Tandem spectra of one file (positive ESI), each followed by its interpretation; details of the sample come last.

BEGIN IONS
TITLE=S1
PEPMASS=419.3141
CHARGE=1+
95.0852 8 C7H11+
97.1006 7 C7H13+
109.1009 12 C8H13+
111.1162 5 C8H15+
121.0270 4 C7H5O2+
123.1164 16 C9H15+
135.0805 6 C9H11O+
135.1167 7 C10H15+
137.1317 8 C10H17+
149.0227 47 C8H5O3+
149.0593 100 C9H9O2+
149.1317 5 C11H17+
150.0626 7
179.1070 5 C11H15O2+
401.3380 6
END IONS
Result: The ion is C26H43O4+. Confidence 0.98. tR 2496 s.

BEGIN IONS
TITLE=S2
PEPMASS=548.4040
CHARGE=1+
155.0101 9 C3H8O5P+
210.1848 31 C13H24NO+
211.1880 9
227.2114 17
228.2151 5
376.3926 97 C26H50N+ loss of C3H9O6P
394.4031 66 C26H52NO+ loss of C3H7O5P
447.2628 6
474.3691 18 C26H53NO4P+ loss of C3H6O2
503.3260 5
530.3947 58 C29H57NO5P+ loss of H2O
530.4869 4
548.4062 100 C29H59NO6P+ precursor
END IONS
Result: Formula only (level 4): C29H58NO6P, [M+H]+. tR 2486 s.

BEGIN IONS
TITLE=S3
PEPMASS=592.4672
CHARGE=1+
104.1065 100 C5H14NO+
124.9995 4 C2H6O4P+
184.0730 21 C5H15NO4P+
592.4689 61 C32H67NO6P+ precursor
END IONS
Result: Lipid LPC O-24:1 (C32H66NO6P, [M+H]+); chains and positions are not fixed. Confidence 0.94. tR 2460 s.

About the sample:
Source: Homo sapiens
MS platform: LTQ Orbitrap Velos
Treatment: mock infection
Method: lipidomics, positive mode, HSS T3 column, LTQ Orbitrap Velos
Time: 12 h
Material: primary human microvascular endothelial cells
Extract: MPLEx chloroform phase (lipids)
Data set: Primary human microvascular endothelial cells lipidome response to an icMERS (GNPS)
Tags: omics, lipidomics, MERS-CoV
Accession: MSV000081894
